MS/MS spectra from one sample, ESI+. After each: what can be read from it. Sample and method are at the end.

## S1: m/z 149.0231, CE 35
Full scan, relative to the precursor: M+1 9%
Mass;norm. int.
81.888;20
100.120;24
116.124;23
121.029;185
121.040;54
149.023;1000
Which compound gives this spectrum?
The ion is C8H5O3+. (p = 0.90). It comes off at 856 s.
Peak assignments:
121.029 C7H5O2+ (CO lost)
149.023 C8H5O3+ precursor

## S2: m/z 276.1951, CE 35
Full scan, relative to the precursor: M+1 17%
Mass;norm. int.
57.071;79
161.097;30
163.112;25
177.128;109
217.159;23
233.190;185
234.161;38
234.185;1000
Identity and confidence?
The ion is C17H26NO2+. (p = 0.99). It comes off at 859 s.
Peak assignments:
57.071 C4H9+
177.128 C12H17O+ (C5H9NO lost)
233.190 C16H25O+ (HNCO lost)
234.185 C15H24NO+ (C2H2O lost)

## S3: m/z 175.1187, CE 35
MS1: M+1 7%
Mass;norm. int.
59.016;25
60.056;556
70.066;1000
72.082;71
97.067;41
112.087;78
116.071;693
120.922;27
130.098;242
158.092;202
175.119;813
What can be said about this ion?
Level 2: Arginine | C6H14N4O2 | [M+H]+ | N=C(N)NCCCC(N)C(=O)O. It comes off at 862 s.
Peak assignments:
70.066 C4H8N+
72.082 C4H10N+
112.087 C5H10N3+ (CH5NO2 lost)
116.071 C5H10NO2+ (piece *CCCC(N)C(=O)O)
130.098 C5H12N3O+ (CH3NO lost)
158.092 C6H12N3O2+ (NH3 lost)
175.119 C6H15N4O2+ precursor

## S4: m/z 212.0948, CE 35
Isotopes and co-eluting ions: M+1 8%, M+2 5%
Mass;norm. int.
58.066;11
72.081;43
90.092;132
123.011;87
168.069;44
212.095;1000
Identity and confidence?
The ion is C7H18NO4S+. (p = 1.00). It comes off at 865 s.
Peak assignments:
58.066 C3H8N+
72.081 C4H10N+
90.092 C4H12NO+
123.011 C3H7O3S+ (C4H11NO lost)
168.069 C5H14NO3S+ (C2H4O lost)
212.095 C7H18NO4S+ precursor
Candidates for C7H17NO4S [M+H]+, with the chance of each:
0.30 C[N+](C)(CCO)CCCS(=O)(=O)[O-]
0.70 something else

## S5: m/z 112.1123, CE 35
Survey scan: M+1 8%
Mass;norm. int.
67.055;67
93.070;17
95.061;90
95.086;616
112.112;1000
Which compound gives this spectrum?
The ion is C7H14N+. (p = 1.00). It comes off at 865 s.
Peak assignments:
67.055 C5H7+ (C2H7N lost)
95.086 C7H11+ (NH3 lost)
112.112 C7H14N+ precursor

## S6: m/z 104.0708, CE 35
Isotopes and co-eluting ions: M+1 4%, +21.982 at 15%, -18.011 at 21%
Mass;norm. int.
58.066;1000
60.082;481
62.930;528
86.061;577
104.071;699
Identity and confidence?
C4H10NO2+; most likely C4H9NO2 as [M+H]+. No structure assigned. (p = 0.97). It comes off at 869 s.
Peak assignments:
58.066 C3H8N+ (CH2O2 lost)
60.082 C3H10N+ (CO2 lost)
86.061 C4H8NO+ (H2O lost)
104.071 C4H10NO2+ precursor
Candidates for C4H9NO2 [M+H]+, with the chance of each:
0.23 3-aminoisobutanoic acid, CC(CN)C(=O)O
0.77 something else

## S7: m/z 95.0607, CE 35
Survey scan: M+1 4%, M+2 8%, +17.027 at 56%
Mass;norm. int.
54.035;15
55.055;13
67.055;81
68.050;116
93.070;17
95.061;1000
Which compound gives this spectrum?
C5H7N2+; most likely C5H6N2 as [M+H]+. No structure assigned. (p = 0.93). It comes off at 869 s.
Peak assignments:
54.035 C3H4N+ (C2H3N lost)
55.055 C4H7+ (CN2 lost)
68.050 C4H6N+ (HCN lost)
95.061 C5H7N2+ precursor
Candidates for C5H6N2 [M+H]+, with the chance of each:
0.21 2-methylpyrazine, Cc1cnccn1
0.79 something else

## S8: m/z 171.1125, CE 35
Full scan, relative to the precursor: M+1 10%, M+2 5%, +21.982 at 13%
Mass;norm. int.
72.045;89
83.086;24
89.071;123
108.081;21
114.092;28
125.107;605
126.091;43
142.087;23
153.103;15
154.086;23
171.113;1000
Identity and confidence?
The ion is C8H15N2O2+. (p = 0.99). It comes off at 872 s.
Peak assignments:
72.045 C3H6NO+ (C5H9NO lost)
89.071 C3H9N2O+ (C5H6O lost)
114.092 C6H12NO+ (C2H3NO lost)
125.107 C7H13N2+ (CH2O2 lost)
126.091 C7H12NO+ (CH3NO lost)
171.113 C8H15N2O2+ precursor

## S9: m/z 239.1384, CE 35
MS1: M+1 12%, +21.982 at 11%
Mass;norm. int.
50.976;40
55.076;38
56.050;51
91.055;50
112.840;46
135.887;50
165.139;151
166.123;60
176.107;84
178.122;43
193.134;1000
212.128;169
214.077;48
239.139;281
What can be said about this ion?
The ion is C12H19N2O3+. (p = 0.98). It comes off at 873 s.
Peak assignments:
56.050 C3H6N+
91.055 C7H7+
165.139 C10H17N2+ (C2H2O3 lost)
166.123 C10H16NO+ (C2H3NO2 lost)
176.107 C11H14NO+ (CH5NO2 lost)
193.134 C11H17N2O+ (CH2O2 lost)
212.128 C11H18NO3+ (HCN lost)
239.139 C12H19N2O3+ precursor
Candidates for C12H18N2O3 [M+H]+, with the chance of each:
0.04 O=C(O)C1C2CNCC(C2)C2CCCC(=O)N21
0.04 2-amino-6-(2-formyl-5-methylpyrrol-1-yl)hexanoic acid, Cc1ccc(C=O)n1CCCCC(N)C(=O)O (in silico)
0.03 O=C(O)C1CC2(CN1)CC1(CCCC1)NC2=O
0.89 something else

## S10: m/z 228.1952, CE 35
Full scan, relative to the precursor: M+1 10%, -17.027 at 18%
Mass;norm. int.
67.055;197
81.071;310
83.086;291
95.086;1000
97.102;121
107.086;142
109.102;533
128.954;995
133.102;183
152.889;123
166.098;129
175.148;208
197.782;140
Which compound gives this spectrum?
The ion is C13H26NO2+. (p = 0.99). It comes off at 875 s.
Peak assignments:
67.055 C5H7+
81.071 C6H9+
83.086 C6H11+
95.086 C7H11+
97.102 C7H13+
107.086 C8H11+
109.102 C8H13+
133.102 C10H13+ (C3H13NO2 lost)
175.148 C13H19+ (2 H2O + NH3 lost)

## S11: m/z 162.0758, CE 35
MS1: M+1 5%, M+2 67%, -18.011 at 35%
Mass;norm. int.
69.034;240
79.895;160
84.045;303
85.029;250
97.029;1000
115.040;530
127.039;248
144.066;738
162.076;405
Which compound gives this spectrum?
The ion is C6H12NO4+. (p = 0.99). It comes off at 879 s.
Peak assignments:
69.034 C4H5O+ (C2H7NO3 lost)
84.045 C4H6NO+ (C2H6O3 lost)
85.029 C4H5O2+ (C2H7NO2 lost)
97.029 C5H5O2+ (CH7NO2 lost)
115.040 C5H7O3+ (CH5NO lost)
127.039 C6H7O3+ (H2O + NH3 lost)
144.066 C6H10NO3+ (H2O lost)
162.076 C6H12NO4+ precursor

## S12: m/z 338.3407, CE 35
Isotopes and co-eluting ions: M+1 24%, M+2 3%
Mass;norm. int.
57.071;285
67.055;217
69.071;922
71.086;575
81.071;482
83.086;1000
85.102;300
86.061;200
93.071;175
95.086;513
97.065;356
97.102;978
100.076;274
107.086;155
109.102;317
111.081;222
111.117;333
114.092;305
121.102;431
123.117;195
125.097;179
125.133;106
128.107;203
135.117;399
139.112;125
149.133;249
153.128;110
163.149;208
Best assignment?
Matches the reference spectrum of FA 22:1 amide: C22H43NO, ion [M+H]+. Double-bond position and branching are not determined. It comes off at 882 s.
Peak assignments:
57.071 C4H9+
67.055 C5H7+
69.071 C5H9+
71.086 C5H11+
81.071 C6H9+
83.086 C6H11+
85.102 C6H13+
86.061 C4H8NO+
93.071 C7H9+
95.086 C7H11+
97.065 C6H9O+
97.102 C7H13+
100.076 C5H10NO+
107.086 C8H11+
109.102 C8H13+
111.081 C7H11O+
111.117 C8H15+
114.092 C6H12NO+
121.102 C9H13+
123.117 C9H15+
125.097 C8H13O+
125.133 C9H17+
128.107 C7H14NO+
135.117 C10H15+
139.112 C9H15O+
149.133 C11H17+
153.128 C10H17O+
163.149 C12H19+

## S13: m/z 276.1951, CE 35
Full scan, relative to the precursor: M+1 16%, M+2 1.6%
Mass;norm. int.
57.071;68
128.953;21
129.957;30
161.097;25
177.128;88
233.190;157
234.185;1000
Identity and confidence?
The ion is C17H26NO2+. (p = 0.99). It comes off at 883 s.
Peak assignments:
57.071 C4H9+
177.128 C12H17O+ (C5H9NO lost)
233.190 C16H25O+ (HNCO lost)
234.185 C15H24NO+ (C2H2O lost)

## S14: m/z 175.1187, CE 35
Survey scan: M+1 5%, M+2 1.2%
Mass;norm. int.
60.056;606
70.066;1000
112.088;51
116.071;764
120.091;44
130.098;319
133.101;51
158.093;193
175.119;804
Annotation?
Level 2: Arginine | C6H14N4O2 | [M+H]+ | NC(=N)NCCCC(N)C(=O)O. It comes off at 886 s.
Peak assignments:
70.066 C4H8N+
116.071 C5H10NO2+ (piece *CCCC(N)C(=O)O)
130.098 C5H12N3O+ (CH3NO lost)
158.093 C6H12N3O2+ (NH3 lost)
175.119 C6H15N4O2+ precursor

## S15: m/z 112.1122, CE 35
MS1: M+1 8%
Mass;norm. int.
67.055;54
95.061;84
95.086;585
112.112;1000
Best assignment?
The ion is C7H14N+. (p = 1.00). It comes off at 889 s.
Peak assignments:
67.055 C5H7+ (C2H7N lost)
95.086 C7H11+ (NH3 lost)
112.112 C7H14N+ precursor

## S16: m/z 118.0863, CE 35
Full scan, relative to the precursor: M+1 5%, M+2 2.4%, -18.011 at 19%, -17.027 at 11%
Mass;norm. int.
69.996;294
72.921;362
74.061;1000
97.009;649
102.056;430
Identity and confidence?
The ion is C5H12NO2+. (p = 0.95). It comes off at 889 s.
Peak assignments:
74.061 C3H8NO+ (C2H4O lost)
102.056 C4H8NO2+ (CH4 lost)

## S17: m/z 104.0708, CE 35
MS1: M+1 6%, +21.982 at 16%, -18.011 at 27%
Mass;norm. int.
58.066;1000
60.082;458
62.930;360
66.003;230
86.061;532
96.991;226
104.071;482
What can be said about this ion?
C4H10NO2+; most likely C4H9NO2 as [M+H]+. No structure assigned. (p = 0.95). It comes off at 892 s.
Peak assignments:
58.066 C3H8N+ (CH2O2 lost)
60.082 C3H10N+ (CO2 lost)
86.061 C4H8NO+ (H2O lost)
104.071 C4H10NO2+ precursor
Candidates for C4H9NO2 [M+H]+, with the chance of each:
0.22 3-aminoisobutanoic acid, CC(CN)C(=O)O
0.78 something else

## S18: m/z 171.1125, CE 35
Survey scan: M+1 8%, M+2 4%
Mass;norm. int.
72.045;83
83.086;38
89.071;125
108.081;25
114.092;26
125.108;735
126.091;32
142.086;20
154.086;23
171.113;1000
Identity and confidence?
The ion is C8H15N2O2+. (p = 0.99). It comes off at 895 s.
Peak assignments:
72.045 C3H6NO+ (C5H9NO lost)
83.086 C6H11+ (C2H4N2O2 lost)
89.071 C3H9N2O+ (C5H6O lost)
125.108 C7H13N2+ (CH2O2 lost)
126.091 C7H12NO+ (CH3NO lost)
171.113 C8H15N2O2+ precursor

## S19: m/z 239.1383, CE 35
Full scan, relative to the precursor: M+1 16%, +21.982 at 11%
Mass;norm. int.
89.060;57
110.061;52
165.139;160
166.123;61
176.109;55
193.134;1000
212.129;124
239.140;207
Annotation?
The ion is C12H19N2O3+. (p = 0.98). It comes off at 899 s.
Peak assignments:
110.061 C6H8NO+
165.139 C10H17N2+ (C2H2O3 lost)
166.123 C10H16NO+ (C2H3NO2 lost)
176.109 C11H14NO+ (CH5NO2 lost)
193.134 C11H17N2O+ (CH2O2 lost)
212.129 C11H18NO3+ (HCN lost)
239.140 C12H19N2O3+ precursor
Candidates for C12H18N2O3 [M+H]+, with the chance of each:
0.04 O=C(O)C1C2CNCC(C2)C2CCCC(=O)N21
0.04 2-amino-6-(2-formyl-5-methylpyrrol-1-yl)hexanoic acid, Cc1ccc(C=O)n1CCCCC(N)C(=O)O (in silico)
0.03 O=C(O)C1CC2(CN1)CC1(CCCC1)NC2=O
0.89 something else

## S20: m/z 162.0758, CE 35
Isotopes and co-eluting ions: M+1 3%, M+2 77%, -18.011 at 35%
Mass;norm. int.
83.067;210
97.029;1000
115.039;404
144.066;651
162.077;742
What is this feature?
The ion is C6H12NO4+. (p = 0.99). It comes off at 902 s.
Peak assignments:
97.029 C5H5O2+ (CH7NO2 lost)
115.039 C5H7O3+ (CH5NO lost)
144.066 C6H10NO3+ (H2O lost)
162.077 C6H12NO4+ precursor

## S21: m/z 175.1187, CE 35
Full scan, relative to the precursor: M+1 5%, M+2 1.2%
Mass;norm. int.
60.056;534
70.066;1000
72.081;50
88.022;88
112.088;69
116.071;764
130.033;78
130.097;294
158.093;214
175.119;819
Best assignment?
C6H14N4O2, seen as [M+H]+. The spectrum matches Arginine, N=C(N)NCCCC(N)C(=O)O (MSI level 2). It comes off at 909 s.
Peak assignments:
70.066 C4H8N+
72.081 C4H10N+
112.088 C5H10N3+ (CH5NO2 lost)
116.071 C5H10NO2+ (piece *CCCC(N)C(=O)O)
130.097 C5H12N3O+ (CH3NO lost)
158.093 C6H12N3O2+ (NH3 lost)
175.119 C6H15N4O2+ precursor

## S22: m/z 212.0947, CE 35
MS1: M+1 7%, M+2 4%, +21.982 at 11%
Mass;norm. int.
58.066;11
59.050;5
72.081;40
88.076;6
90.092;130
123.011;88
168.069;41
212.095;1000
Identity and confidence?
The ion is C7H18NO4S+. Class: Organic sulfonic acids and derivatives. (p = 1.00). It comes off at 912 s.
Peak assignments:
58.066 C3H8N+
72.081 C4H10N+
88.076 C4H10NO+
90.092 C4H12NO+
123.011 C3H7O3S+ (C4H11NO lost)
168.069 C5H14NO3S+ (C2H4O lost)
212.095 C7H18NO4S+ precursor

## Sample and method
Organism or sample type: Homo sapiens
Acquired on: Thermo Q Exactive Orbitrap
Time: day 3
Treatment: IL-2 and IL-15 stimulation
Material: primary NK cells from blood
Data set: Primary human and mouse NK cell metabolomics
